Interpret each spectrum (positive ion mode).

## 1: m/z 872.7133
712.6633:11[C47H86NO3+] 711.6671:47 710.6650:100[C44H88NO5+] 694.6594:5 693.6514:34 692.6499:81[C44H86NO4+] 675.6449:5 674.6390:14[C44H84NO3+] 594.2743:6 593.2755:17 592.2833:5 533.2590:6 412.4143:5[C26H54NO2+] 298.2733:11[C18H36NO2+] 280.2642:24[C18H34NO+] 263.2419:5 262.2564:15 262.2454:5
Assignment: C50H98NO10+; most likely C50H97NO10 as [M+H]+. No structure assigned. It comes off at 5.8 min. Energy setting: 20.

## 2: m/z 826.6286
826.6351:8[C47H89NO8P+ precursor] 687.6076:10 686.6097:61[C44H80NO4+] 685.6087:100
Assignment: Lipid: PE 42:3 (C47H88NO8P, [M+H]+). It comes off at 5.8 min. Energy setting: 20.

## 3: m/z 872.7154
712.6714:8 712.6407:4[C43H86NO6+] 711.6667:48 710.6636:100[C44H88NO5+] 694.6608:12 693.6549:48[C48H85O2+] 692.6526:95[C44H86NO4+] 675.6462:7 674.6424:16[C44H84NO3+] 594.2870:6 593.2728:17 592.2678:6 412.4066:5 298.2760:14[C18H36NO2+] 281.2633:4 280.2744:6 280.2614:21[C18H34NO+] 263.2409:7 262.2544:11[C18H32N+]
Assignment: C50H98NO10+; most likely C50H97NO10 as [M+H]+. No structure assigned. It comes off at 5.8 min. Energy setting: 20.

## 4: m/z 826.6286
826.6295:8[C47H89NO8P+ precursor] 687.6127:11 686.6140:47 685.6108:100[C45H81O4+]
Assignment: Lipid: PE 42:3 (C47H88NO8P, [M+H]+). It comes off at 5.8 min. Energy setting: 20.

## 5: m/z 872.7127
712.6609:8[C47H86NO3+] 711.6667:48 710.6630:100[C44H88NO5+] 694.6831:6[C48H88NO+] 694.6525:7[C47H84NO2+] 693.6546:44 692.6519:91[C44H86NO4+] 674.6376:13 594.2701:6 593.2756:19 533.2559:10 298.2752:7[C18H36NO2+] 280.2624:21[C18H34NO+] 262.2530:19[C18H32N+] 245.2281:4[C18H29+]
Assignment: C50H98NO10+; most likely C50H97NO10 as [M+H]+. No structure assigned. It comes off at 5.8 min. Energy setting: 20.

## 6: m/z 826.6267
826.6179:6 687.6125:12 686.6119:50[C44H80NO4+] 685.6091:100[C45H81O4+]
Assignment: Level 3: PE 42:3 | C47H88NO8P | [M+H]+. It comes off at 5.8 min. Energy setting: 20.

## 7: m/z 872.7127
712.6661:9 711.6682:47[C48H87O3+] 711.6234:5[C47H83O4+] 710.6611:100[C44H88NO5+] 710.6121:8 694.6570:6 693.6562:49[C48H85O2+] 692.6503:92[C44H86NO4+] 675.6649:4[C45H87O3+] 675.6353:4[C44H83O4+] 674.6442:16[C44H84NO3+] 594.2719:10 593.2771:20 592.2604:6 534.2485:4 533.2519:9 298.2726:8[C18H36NO2+] 281.2728:5 280.2643:21[C18H34NO+] 263.2362:5[C18H31O+] 262.2571:15 262.2449:7
Assignment: C50H98NO10+; most likely C50H97NO10 as [M+H]+. No structure assigned. It comes off at 5.8 min. Energy setting: 20.

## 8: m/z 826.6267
687.6171:12 686.6186:54[C41H85NO4P+] 685.6087:100
Assignment: Level 3: PE 42:3 | C47H88NO8P | [M+H]+. It comes off at 5.8 min. Energy setting: 20.

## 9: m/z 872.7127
857.2952:7 712.6653:13 711.6664:62[C48H87O3+] 710.6609:100[C44H88NO5+] 694.6609:9 693.6575:48[C48H85O2+] 692.6505:90[C44H86NO4+] 687.6180:4[C41H83O7+] 674.6339:25[C40H84NO6+] 594.2789:17 593.2787:26 592.2740:9 534.2510:9 533.2539:12 412.4177:5[C26H54NO2+] 298.2766:7[C18H36NO2+] 281.2671:4 280.2615:14[C18H34NO+] 262.2541:18[C18H32N+] 245.2309:5
Assignment: C50H98NO10+; most likely C50H97NO10 as [M+H]+. No structure assigned. It comes off at 5.8 min. Energy setting: 20.

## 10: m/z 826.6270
687.6128:11 686.6151:58 685.6096:100[C45H81O4+]
Assignment: phosphatidylethanolamine; PE 42:3; C47H88NO8P; [M+H]+. Only the total of carbons and double bonds is known. It comes off at 5.8 min. Energy setting: 20.

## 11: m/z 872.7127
712.6902:7[C48H90NO2+] 712.6478:6[C43H86NO6+] 711.6631:56[C48H87O3+] 710.6621:92[C44H88NO5+] 694.6602:11 693.6602:40[C48H85O2+] 692.6526:100[C44H86NO4+] 675.6393:7[C48H83O+] 674.6554:11[C48H84N+] 674.6304:6[C40H84NO6+] 594.2812:17 593.2707:33 592.2626:10 534.2597:6 533.2507:14 533.2242:5 298.2814:6 280.2647:26[C18H34NO+] 263.2462:11 262.2534:19[C18H32N+] 245.2313:6
Assignment: C50H98NO10+; most likely C50H97NO10 as [M+H]+. No structure assigned. Class: Sphingolipids. It comes off at 5.8 min. Energy setting: 20.

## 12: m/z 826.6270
826.6228:5[C47H89NO8P+ precursor] 687.6149:14 686.6119:57[C44H80NO4+] 685.6082:100 685.5551:8
Assignment: PE 42:3, C47H88NO8P, [M+H]+; phosphatidylethanolamine by its class-specific fragments. It comes off at 5.8 min. Energy setting: 20.

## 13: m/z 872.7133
712.6527:6 711.6631:41 710.6608:100[C44H88NO5+] 694.6577:10 693.6694:35[C45H89O4+] 693.6359:16[C44H85O5+] 692.6518:88[C44H86NO4+] 687.6259:6 675.6406:5[C48H83O+] 674.6466:11[C44H84NO3+] 594.2905:8 594.2695:19 593.2720:39 592.2734:8 534.2532:10 533.2543:18 298.2741:6[C18H36NO2+] 280.2624:20[C18H34NO+] 263.2534:4 262.2603:7 262.2491:10 119.0872:6[C9H11+]
Assignment: C50H98NO10+; most likely C50H97NO10 as [M+H]+. No structure assigned. It comes off at 5.8 min. Energy setting: 20.

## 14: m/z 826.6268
826.6168:7 687.6195:10 687.5745:5 686.6138:48 686.5762:13 685.6092:100[C45H81O4+]
Assignment: [M+H]+ of PE 42:3, C47H88NO8P (rule-based lipid annotation). It comes off at 5.8 min. Energy setting: 20.

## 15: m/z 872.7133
712.6473:16[C43H86NO6+] 711.6641:40[C48H87O3+] 710.6640:100[C44H88NO5+] 694.6474:5[C47H84NO2+] 693.6589:36[C48H85O2+] 693.6006:10[C43H81O6+] 692.6503:78[C44H86NO4+] 687.6155:9[C41H83O7+] 674.6403:9[C44H84NO3+] 595.2766:6 594.2843:22 593.2808:39 592.2647:20 534.2593:8 533.2589:26 454.4246:5[C28H56NO3+] 298.2731:10[C18H36NO2+] 280.2589:18 262.2555:19[C18H32N+]
Assignment: C50H98NO10+; most likely C50H97NO10 as [M+H]+. No structure assigned. It comes off at 5.8 min. Energy setting: 20.

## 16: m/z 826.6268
826.6332:6[C47H89NO8P+ precursor] 687.6086:16 686.6137:50 685.6126:100[C45H81O4+]
Assignment: [M+H]+ of PE 42:3, C47H88NO8P (rule-based lipid annotation). It comes off at 5.8 min. Energy setting: 20.

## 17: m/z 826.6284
687.6115:9 686.6104:46[C44H80NO4+] 685.6111:100[C45H81O4+]
Assignment: [M+H]+ of PE 42:3, C47H88NO8P (rule-based lipid annotation). It comes off at 5.8 min. Energy setting: 20.

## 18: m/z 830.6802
688.6315:7 485.3719:6 403.3030:6 402.2958:23 402.2718:7 401.2953:60 401.2805:100[C29H37O+] 396.3759:7 395.3627:21 384.2783:7 383.2766:49 257.2472:10[C16H33O2+] 257.2325:14 240.2403:8 239.2393:38[C16H31O+] 213.1730:7 189.1621:9[C14H21+] 175.1476:11[C13H19+] 163.1395:7 149.1366:8 127.0427:44 123.1167:13[C9H15+]
Assignment: The ion is C51H92NO7+. It comes off at 5.8 min. Energy setting: 20.

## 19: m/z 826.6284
687.6014:9[C41H84O5P+] 686.6434:10 686.6141:41 685.6100:100[C45H81O4+] 672.5054:5
Assignment: phosphatidylethanolamine; PE 42:3; C47H88NO8P; [M+H]+. It comes off at 5.8 min. Energy setting: 20.

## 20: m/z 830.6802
667.6026:7[C45H79O3+] 403.2937:8 402.2905:22 401.2880:100 396.3748:5 395.3680:14[C29H47+] 384.2770:11[C21H38NO5+] 383.2795:28[C22H39O5+] 257.2449:8[C16H33O2+] 239.2363:27[C16H31O+] 145.0489:5[C6H9O4+] 137.1348:6 127.0476:8 127.0383:20[C6H7O3+] 123.1202:4
Assignment: C51H92NO7+; most likely C51H88O7 as [M+NH4]+. No structure assigned. It comes off at 5.9 min. Energy setting: 20.
Structure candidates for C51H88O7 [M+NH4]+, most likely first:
CCCCCCCCCCCCCCCC(=O)OCC1OC(OC2CCC3(C)C(CC=C4C3CCC3(C)C4CCC3C(C)C=CC(CC)C(C)C)C2)C(O)C(O)C1O: 30%
something else: 70%

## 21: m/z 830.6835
402.2897:24 401.2879:100 396.3837:7[C25H50NO2+] 395.3725:21 383.2950:10[C26H39O2+] 383.2738:27[C29H35+] 295.2844:5 257.2431:5 240.2422:7 239.2372:22[C16H31O+] 179.1879:5 145.0516:6 127.0411:27 123.0788:6[C8H11O+] 111.1191:4 109.0955:9 109.0306:6
Assignment: The ion is C51H92NO7+. It comes off at 5.9 min. Energy setting: 20.

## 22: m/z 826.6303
826.6265:9[C47H89NO8P+ precursor] 687.6243:7 686.6343:27 686.5987:54 685.6091:100[C45H81O4+]
Assignment: Fragments are those of a phosphatidylethanolamine. Mass fits PE 42:3, C47H88NO8P, as [M+H]+. It comes off at 5.9 min. Energy setting: 20.

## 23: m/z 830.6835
795.6291:5 402.2871:32[C21H40NO6+] 401.2879:100 396.3662:8 395.3627:28 384.3022:4 384.2892:11[C25H38NO2+] 384.2607:7 383.2894:12 383.2744:31[C29H35+] 257.2430:7 257.2209:4 240.2228:8 239.2353:42[C16H31O+] 213.1556:6 161.1336:4[C12H17+] 145.0515:11 137.1336:5[C10H17+] 127.0390:25[C6H7O3+] 109.0304:9
Assignment: The ion is C51H92NO7+. It comes off at 5.9 min. Energy setting: 20.

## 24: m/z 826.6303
826.6328:12[C47H89NO8P+ precursor] 687.6064:17 686.6177:66[C41H85NO4P+] 685.6210:86 685.5939:100 447.3729:11 335.2472:15 304.2704:5 125.1365:4 121.0995:15 109.1017:6[C8H13+]
Assignment: phosphatidylethanolamine; PE 42:3; C47H88NO8P; [M+H]+. It comes off at 5.9 min. Energy setting: 20.

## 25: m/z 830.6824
402.2879:17[C21H40NO6+] 402.2659:5[C24H36NO4+] 401.2878:100 396.3706:4 395.3734:11 395.3598:26 384.2854:4 383.2806:17[C22H39O5+] 383.2658:7 297.2647:5 257.2473:6[C16H33O2+] 240.2438:6 239.2442:21 239.2327:14 149.1324:7[C11H17+] 145.0497:13[C6H9O4+] 137.1351:5 127.0394:20[C6H7O3+] 109.0267:8[C6H5O2+]
Assignment: C51H92NO7+; most likely C51H88O7 as [M+NH4]+. No structure assigned. Class: Steroids and steroid derivatives. It comes off at 5.9 min. Energy setting: 20.
Structure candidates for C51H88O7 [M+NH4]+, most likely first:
CCCCCCCCCCCCCCCC(=O)OCC1OC(OC2CCC3(C)C(CC=C4C3CCC3(C)C4CCC3C(C)C=CC(CC)C(C)C)C2)C(O)C(O)C1O: 30%
something else: 70%

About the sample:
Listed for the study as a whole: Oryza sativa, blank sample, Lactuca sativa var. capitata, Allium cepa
MS platform: Waters Xevo G2 Q-Tof
Sample metadata: growth med: soil (promix and vermiculite); cultivar: Kintaro; organism: Cucumis melo var. makuwa
Project: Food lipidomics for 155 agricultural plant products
